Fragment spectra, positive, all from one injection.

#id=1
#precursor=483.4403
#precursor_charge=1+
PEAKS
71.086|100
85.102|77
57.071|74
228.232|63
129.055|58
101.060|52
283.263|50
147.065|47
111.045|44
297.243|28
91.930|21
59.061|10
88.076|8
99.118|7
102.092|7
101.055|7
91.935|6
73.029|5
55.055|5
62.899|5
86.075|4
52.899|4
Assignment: Likely formula C30H58O4 ([M+H]+, ion C30H59O4+). (p = 0.97). Elutes at 10.0 min.
Assigned peaks: 55.055 = C4H7+ | 57.071 = C4H9+ | 71.086 = C5H11+ | 73.029 = C3H5O2+ | 85.102 = C6H13+ | 99.118 = C7H15+ | 101.060 = C5H9O2+ | 111.045 = C6H7O2+ | 129.055 = C6H9O3+ | 147.065 = C6H11O4+ | 283.263 = C18H35O2+ | 297.243 = C18H33O3+
Ranked candidates for C30H58O4 [M+H]+: 12% bis(10-methylundecyl) hexanedioate, CC(C)CCCCCCCCCOC(=O)CCCCC(=O)OCCCCCCCCCC(C)C | 8% didodecyl hexanedioate, CCCCCCCCCCCCOC(=O)CCCCC(=O)OCCCCCCCCCCCC | 4% bis(2-butyloctyl) hexanedioate, CCCCCCC(CCCC)COC(=O)CCCCC(=O)OCC(CCCC)CCCCCC | 3% bis(2-ethyldecyl) hexanedioate, CCCCCCCCC(CC)COC(=O)CCCCC(=O)OCC(CC)CCCCCCCC | 73% something else

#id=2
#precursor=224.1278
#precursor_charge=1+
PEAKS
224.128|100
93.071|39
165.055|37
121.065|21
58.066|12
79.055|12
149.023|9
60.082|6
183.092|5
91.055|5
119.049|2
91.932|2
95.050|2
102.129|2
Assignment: Composition C12H18NO3+; not identified further. (p = 1.00). Elutes at 10.1 min.
Assigned peaks: 58.066 = C3H8N+ | 60.082 = C3H10N+ | 79.055 = C6H7+ | 91.055 = C7H7+ | 93.071 = C7H9+ | 95.050 = C6H7O+ | 119.049 = C8H7O+ | 121.065 = C8H9O+ | 165.055 = C9H9O3+ (C3H9N lost) | 224.128 = precursor
Ranked candidates for C12H18NO3 [M]+: 10% tyrosine betaine, C[N+](C)(C)C(Cc1ccc(O)cc1)C(=O)O | 5% C[N+](C)(C)CC(OC(=O)O)c1ccccc1 (in silico) | 85% something else

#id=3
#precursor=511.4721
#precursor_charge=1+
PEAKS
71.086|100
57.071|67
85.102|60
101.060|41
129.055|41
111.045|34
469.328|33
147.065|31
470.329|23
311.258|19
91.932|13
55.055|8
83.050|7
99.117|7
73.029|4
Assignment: Composition C32H63O4+; not identified further. (p = 0.99). Elutes at 10.1 min.
Assigned peaks: 55.055 = C4H7+ | 57.071 = C4H9+ | 71.086 = C5H11+ | 73.029 = C3H5O2+ | 83.050 = C5H7O+ | 85.102 = C6H13+ | 99.117 = C7H15+ | 101.060 = C5H9O2+ | 111.045 = C6H7O2+ | 129.055 = C6H9O3+ | 147.065 = C6H11O4+ | 311.258 = C19H35O3+

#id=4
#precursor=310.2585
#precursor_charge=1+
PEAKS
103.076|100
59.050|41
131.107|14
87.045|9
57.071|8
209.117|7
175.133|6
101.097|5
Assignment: Likely formula C15H32O5 ([M+NH4]+, ion C15H36NO5+). Class: Organooxygen compounds. (p = 0.97). Elutes at 10.1 min.
Assigned peaks: 57.071 = C4H9+ | 59.050 = C3H7O+ | 87.045 = C4H7O2+ | 101.097 = C6H13O+ | 103.076 = C5H11O2+ | 131.107 = C7H15O2+
Ranked candidates for C15H32O5 [M+NH4]+: 19% CCCCOCCOCCOCOCCOCCCC (in silico) | 81% something else

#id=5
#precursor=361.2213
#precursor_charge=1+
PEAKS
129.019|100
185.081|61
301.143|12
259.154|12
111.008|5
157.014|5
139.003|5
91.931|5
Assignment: C18H32O7, seen as [M+H]+. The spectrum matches Tributyl citrate, CCCCOC(=O)CC(O)(CC(=O)OCCCC)C(=O)OCCCC (MSI level 2). Elutes at 10.1 min.
Assigned peaks: 111.008 = C5H3O3+ | 129.019 = C5H5O4+ | 157.014 = C6H5O5+ | 185.081 = C9H13O4+

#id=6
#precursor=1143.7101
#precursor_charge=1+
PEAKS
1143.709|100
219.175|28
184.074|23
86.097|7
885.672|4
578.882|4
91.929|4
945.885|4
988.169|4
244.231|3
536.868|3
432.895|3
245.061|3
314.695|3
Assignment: No annotation. Elutes at 10.1 min.

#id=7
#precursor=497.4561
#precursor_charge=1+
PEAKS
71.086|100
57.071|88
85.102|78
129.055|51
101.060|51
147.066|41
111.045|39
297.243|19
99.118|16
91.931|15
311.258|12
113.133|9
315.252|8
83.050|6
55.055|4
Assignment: Composition C31H61O4+; not identified further. (p = 0.99). Elutes at 10.1 min.
Assigned peaks: 55.055 = C4H7+ | 57.071 = C4H9+ | 71.086 = C5H11+ | 83.050 = C5H7O+ | 85.102 = C6H13+ | 99.118 = C7H15+ | 101.060 = C5H9O2+ | 111.045 = C6H7O2+ | 113.133 = C8H17+ | 129.055 = C6H9O3+ | 147.066 = C6H11O4+ | 297.243 = C18H33O3+ | 311.258 = C19H35O3+ | 315.252 = C18H35O4+

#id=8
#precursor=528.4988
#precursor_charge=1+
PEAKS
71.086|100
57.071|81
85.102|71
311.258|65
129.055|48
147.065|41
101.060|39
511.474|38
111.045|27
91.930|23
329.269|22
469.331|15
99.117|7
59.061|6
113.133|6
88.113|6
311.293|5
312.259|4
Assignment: Composition C32H66NO4+; not identified further. (p = 1.00). Elutes at 10.1 min.
Assigned peaks: 57.071 = C4H9+ | 71.086 = C5H11+ | 85.102 = C6H13+ | 99.117 = C7H15+ | 101.060 = C5H9O2+ | 111.045 = C6H7O2+ | 113.133 = C8H17+ | 129.055 = C6H9O3+ | 147.065 = C6H11O4+ | 329.269 = C19H37O4+ | 511.474 = C32H63O4+ (NH3 lost)

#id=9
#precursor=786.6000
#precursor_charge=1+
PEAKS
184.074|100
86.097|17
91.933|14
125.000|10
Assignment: [M+H]+ of PC 36:2, C44H84NO8P (rule-based lipid annotation). Elutes at 10.1 min.
Assigned peaks: 86.097 = C5H12N+ | 125.000 = C2H6O4P+

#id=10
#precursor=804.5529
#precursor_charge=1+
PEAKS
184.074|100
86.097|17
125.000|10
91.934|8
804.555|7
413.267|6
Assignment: Lipid: PC 38:7 (C46H78NO8P, [M+H]+). Elutes at 10.2 min.
Assigned peaks: 86.097 = C5H12N+ | 125.000 = C2H6O4P+ | 413.267 = C19H42O7P+ | 804.555 = precursor

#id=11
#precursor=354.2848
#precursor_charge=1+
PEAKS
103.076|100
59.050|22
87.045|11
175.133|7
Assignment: Likely formula C17H36O6 ([M+NH4]+, ion C17H40NO6+). (p = 0.95). Elutes at 10.2 min.
Assigned peaks: 59.050 = C3H7O+ | 87.045 = C4H7O2+ | 103.076 = C5H11O2+ | 175.133 = C9H19O3+
Ranked candidates for C17H36O6 [M+NH4]+: 42% CCCCOCCOCCOCOCCOCCOCCCC | 58% something else

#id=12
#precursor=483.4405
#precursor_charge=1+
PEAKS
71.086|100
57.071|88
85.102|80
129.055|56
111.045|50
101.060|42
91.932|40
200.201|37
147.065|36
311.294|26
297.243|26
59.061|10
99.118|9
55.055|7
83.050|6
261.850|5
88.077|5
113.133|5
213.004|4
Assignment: Likely formula C30H58O4 ([M+H]+, ion C30H59O4+). (p = 0.97). Elutes at 10.2 min.
Assigned peaks: 55.055 = C4H7+ | 57.071 = C4H9+ | 71.086 = C5H11+ | 83.050 = C5H7O+ | 85.102 = C6H13+ | 99.118 = C7H15+ | 101.060 = C5H9O2+ | 111.045 = C6H7O2+ | 113.133 = C8H17+ | 129.055 = C6H9O3+ | 147.065 = C6H11O4+ | 297.243 = C18H33O3+ | 311.294 = C20H39O2+
Ranked candidates for C30H58O4 [M+H]+: 24% bis(10-methylundecyl) hexanedioate, CC(C)CCCCCCCCCOC(=O)CCCCC(=O)OCCCCCCCCCC(C)C | 9% didodecyl hexanedioate, CCCCCCCCCCCCOC(=O)CCCCC(=O)OCCCCCCCCCCCC | 5% bis(2-ethyldecyl) hexanedioate, CCCCCCCCC(CC)COC(=O)CCCCC(=O)OCC(CC)CCCCCCCC | 4% bis(2-butyloctyl) hexanedioate, CCCCCCC(CCCC)COC(=O)CCCCC(=O)OCC(CCCC)CCCCCC | 58% something else

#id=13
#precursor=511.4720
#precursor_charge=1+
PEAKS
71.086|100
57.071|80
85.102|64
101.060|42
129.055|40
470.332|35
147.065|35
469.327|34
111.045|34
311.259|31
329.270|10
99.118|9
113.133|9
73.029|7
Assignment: Composition C32H63O4+; not identified further. Class: Fatty Acyls. (p = 0.99). Elutes at 10.2 min.
Assigned peaks: 57.071 = C4H9+ | 71.086 = C5H11+ | 73.029 = C3H5O2+ | 85.102 = C6H13+ | 99.118 = C7H15+ | 101.060 = C5H9O2+ | 111.045 = C6H7O2+ | 113.133 = C8H17+ | 129.055 = C6H9O3+ | 147.065 = C6H11O4+ | 311.259 = C19H35O3+ | 329.270 = C19H37O4+

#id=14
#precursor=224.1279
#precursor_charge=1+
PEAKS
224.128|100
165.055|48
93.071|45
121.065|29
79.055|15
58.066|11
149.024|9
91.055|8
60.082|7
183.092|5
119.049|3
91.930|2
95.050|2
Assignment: Composition C12H18NO3+; not identified further. (p = 1.00). Elutes at 10.2 min.
Assigned peaks: 58.066 = C3H8N+ | 60.082 = C3H10N+ | 79.055 = C6H7+ | 91.055 = C7H7+ | 93.071 = C7H9+ | 95.050 = C6H7O+ | 119.049 = C8H7O+ | 121.065 = C8H9O+ | 165.055 = C9H9O3+ (C3H9N lost) | 224.128 = precursor
Ranked candidates for C12H18NO3 [M]+: 10% tyrosine betaine, C[N+](C)(C)C(Cc1ccc(O)cc1)C(=O)O | 5% C[N+](C)(C)CC(OC(=O)O)c1ccccc1 (in silico) | 85% something else

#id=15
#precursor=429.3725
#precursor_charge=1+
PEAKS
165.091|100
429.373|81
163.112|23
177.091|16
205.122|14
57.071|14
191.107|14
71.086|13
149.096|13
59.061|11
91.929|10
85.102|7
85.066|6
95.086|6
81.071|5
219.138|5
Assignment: Composition C29H49O2+; not identified further. (p = 0.98). Elutes at 10.2 min.
Assigned peaks: 57.071 = C4H9+ | 71.086 = C5H11+ | 81.071 = C6H9+ | 85.066 = C5H9O+ | 85.102 = C6H13+ | 95.086 = C7H11+ | 149.096 = C10H13O+ | 163.112 = C11H15O+ | 165.091 = C10H13O2+ | 177.091 = C11H13O2+ | 191.107 = C12H15O2+ | 205.122 = C13H17O2+ | 219.138 = C14H19O2+ | 429.373 = precursor
Ranked candidates for C29H48O2 [M+H]+: 26% Cc1c(C)c2c(c(C)c1O)CCC(C)(C=CCC(C)CCCC(C)CCCC(C)C)O2 | 74% something else

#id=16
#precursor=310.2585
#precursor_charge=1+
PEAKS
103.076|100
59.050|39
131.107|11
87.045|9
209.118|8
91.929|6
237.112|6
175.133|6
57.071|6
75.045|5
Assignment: Likely formula C15H32O5 ([M+NH4]+, ion C15H36NO5+). (p = 0.97). Elutes at 10.3 min.
Assigned peaks: 57.071 = C4H9+ | 59.050 = C3H7O+ | 75.045 = C3H7O2+ | 87.045 = C4H7O2+ | 103.076 = C5H11O2+ | 131.107 = C7H15O2+
Ranked candidates for C15H32O5 [M+NH4]+: 19% CCCCOCCOCCOCOCCOCCCC (in silico) | 81% something else

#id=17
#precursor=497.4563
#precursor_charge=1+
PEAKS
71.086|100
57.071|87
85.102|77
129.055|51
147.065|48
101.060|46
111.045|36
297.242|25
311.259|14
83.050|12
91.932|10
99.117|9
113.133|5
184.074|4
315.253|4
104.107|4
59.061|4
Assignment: Composition C31H61O4+; not identified further. (p = 0.99). Elutes at 10.3 min.
Assigned peaks: 57.071 = C4H9+ | 71.086 = C5H11+ | 83.050 = C5H7O+ | 85.102 = C6H13+ | 99.117 = C7H15+ | 101.060 = C5H9O2+ | 111.045 = C6H7O2+ | 113.133 = C8H17+ | 129.055 = C6H9O3+ | 147.065 = C6H11O4+ | 297.242 = C18H33O3+ | 311.259 = C19H35O3+ | 315.253 = C18H35O4+

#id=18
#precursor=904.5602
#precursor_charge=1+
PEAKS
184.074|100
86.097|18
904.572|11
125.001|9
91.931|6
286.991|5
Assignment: Unassigned. Elutes at 10.3 min.

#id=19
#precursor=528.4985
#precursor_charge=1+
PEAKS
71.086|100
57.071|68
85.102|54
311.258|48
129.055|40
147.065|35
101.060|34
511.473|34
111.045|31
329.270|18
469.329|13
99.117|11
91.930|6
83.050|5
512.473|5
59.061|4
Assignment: Likely formula C32H62O4 ([M+NH4]+, ion C32H66NO4+). (p = 0.99). Elutes at 10.3 min.
Assigned peaks: 57.071 = C4H9+ | 71.086 = C5H11+ | 83.050 = C5H7O+ | 85.102 = C6H13+ | 99.117 = C7H15+ | 101.060 = C5H9O2+ | 111.045 = C6H7O2+ | 129.055 = C6H9O3+ | 147.065 = C6H11O4+ | 329.270 = C19H37O4+ | 511.473 = C32H63O4+ (NH3 lost) | 512.473 = C31H62NO4+ (CH4 lost)
Ranked candidates for C32H62O4 [M+NH4]+: 23% bis(11-methyldodecyl) hexanedioate, CC(C)CCCCCCCCCCOC(=O)CCCCC(=O)OCCCCCCCCCCC(C)C | 6% ditridecyl hexanedioate, CCCCCCCCCCCCCOC(=O)CCCCC(=O)OCCCCCCCCCCCCC | 5% bis(3-butylnonyl) hexanedioate, CCCCCCC(CCCC)CCOC(=O)CCCCC(=O)OCCC(CCCC)CCCCCC | 66% something else

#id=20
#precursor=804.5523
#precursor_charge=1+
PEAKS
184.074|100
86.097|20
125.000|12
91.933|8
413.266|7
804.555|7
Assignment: PC 38:7, C46H78NO8P, [M+H]+; phosphatidylcholine by its class-specific fragments. Elutes at 10.3 min.
Assigned peaks: 86.097 = C5H12N+ | 125.000 = C2H6O4P+ | 413.266 = C19H42O7P+ | 804.555 = precursor

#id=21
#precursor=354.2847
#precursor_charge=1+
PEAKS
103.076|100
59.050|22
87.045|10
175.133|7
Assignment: Likely formula C17H36O6 ([M+NH4]+, ion C17H40NO6+). Class: Organooxygen compounds. (p = 0.95). Elutes at 10.3 min.
Assigned peaks: 59.050 = C3H7O+ | 87.045 = C4H7O2+ | 103.076 = C5H11O2+ | 175.133 = C9H19O3+
Ranked candidates for C17H36O6 [M+NH4]+: 42% CCCCOCCOCCOCOCCOCCOCCCC | 58% something else

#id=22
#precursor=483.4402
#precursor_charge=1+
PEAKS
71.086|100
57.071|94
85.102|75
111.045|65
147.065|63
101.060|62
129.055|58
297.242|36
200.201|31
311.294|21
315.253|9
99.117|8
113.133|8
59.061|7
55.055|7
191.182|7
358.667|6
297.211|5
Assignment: Likely formula C30H58O4 ([M+H]+, ion C30H59O4+). (p = 0.97). Elutes at 10.3 min.
Assigned peaks: 55.055 = C4H7+ | 57.071 = C4H9+ | 71.086 = C5H11+ | 85.102 = C6H13+ | 99.117 = C7H15+ | 101.060 = C5H9O2+ | 111.045 = C6H7O2+ | 113.133 = C8H17+ | 129.055 = C6H9O3+ | 147.065 = C6H11O4+ | 191.182 = C14H23+ | 297.242 = C18H33O3+ | 311.294 = C20H39O2+ | 315.253 = C18H35O4+
Ranked candidates for C30H58O4 [M+H]+: 24% bis(10-methylundecyl) hexanedioate, CC(C)CCCCCCCCCOC(=O)CCCCC(=O)OCCCCCCCCCC(C)C | 9% didodecyl hexanedioate, CCCCCCCCCCCCOC(=O)CCCCC(=O)OCCCCCCCCCCCC | 5% bis(2-ethyldecyl) hexanedioate, CCCCCCCCC(CC)COC(=O)CCCCC(=O)OCC(CC)CCCCCCCC | 4% bis(2-butyloctyl) hexanedioate, CCCCCCC(CCCC)COC(=O)CCCCC(=O)OCC(CCCC)CCCCCC | 58% something else

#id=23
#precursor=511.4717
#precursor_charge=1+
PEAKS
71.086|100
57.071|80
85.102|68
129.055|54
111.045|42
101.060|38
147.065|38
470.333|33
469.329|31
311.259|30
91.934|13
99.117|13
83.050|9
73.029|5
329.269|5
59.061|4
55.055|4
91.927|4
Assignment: Composition C32H63O4+; not identified further. (p = 0.99). Elutes at 10.4 min.
Assigned peaks: 55.055 = C4H7+ | 57.071 = C4H9+ | 71.086 = C5H11+ | 73.029 = C3H5O2+ | 83.050 = C5H7O+ | 85.102 = C6H13+ | 99.117 = C7H15+ | 101.060 = C5H9O2+ | 111.045 = C6H7O2+ | 129.055 = C6H9O3+ | 147.065 = C6H11O4+ | 311.259 = C19H35O3+ | 329.269 = C19H37O4+

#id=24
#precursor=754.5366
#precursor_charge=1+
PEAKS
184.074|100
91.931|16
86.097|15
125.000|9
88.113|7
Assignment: PC 34:4, C42H76NO8P, [M+H]+; phosphatidylcholine by its class-specific fragments. Elutes at 10.4 min.
Assigned peaks: 86.097 = C5H12N+ | 88.113 = C5H14N+ | 125.000 = C2H6O4P+

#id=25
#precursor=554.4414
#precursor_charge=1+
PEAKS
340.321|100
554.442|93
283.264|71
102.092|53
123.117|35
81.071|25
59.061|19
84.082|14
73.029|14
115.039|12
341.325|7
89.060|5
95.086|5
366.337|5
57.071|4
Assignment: Composition C32H60NO6+; not identified further. (p = 0.96). Elutes at 10.4 min.
Assigned peaks: 57.071 = C4H9+ | 73.029 = C3H5O2+ | 81.071 = C6H9+ | 84.082 = C5H10N+ | 95.086 = C7H11+ | 102.092 = C5H12NO+ | 115.039 = C5H7O3+ | 123.117 = C9H15+ | 283.264 = C18H35O2+ | 340.321 = C21H42NO2+ | 366.337 = C23H44NO2+ | 554.442 = precursor

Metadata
Organism or sample type: Homo sapiens
MS platform: Q-Exactive
Study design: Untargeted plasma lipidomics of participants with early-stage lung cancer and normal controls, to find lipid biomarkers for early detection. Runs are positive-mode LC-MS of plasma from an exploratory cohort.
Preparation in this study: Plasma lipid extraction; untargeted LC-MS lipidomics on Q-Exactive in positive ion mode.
Method: positive mode LC-MS, Q-Exactive
Clinical group: early-stage lung cancer
Material: plasma
Title: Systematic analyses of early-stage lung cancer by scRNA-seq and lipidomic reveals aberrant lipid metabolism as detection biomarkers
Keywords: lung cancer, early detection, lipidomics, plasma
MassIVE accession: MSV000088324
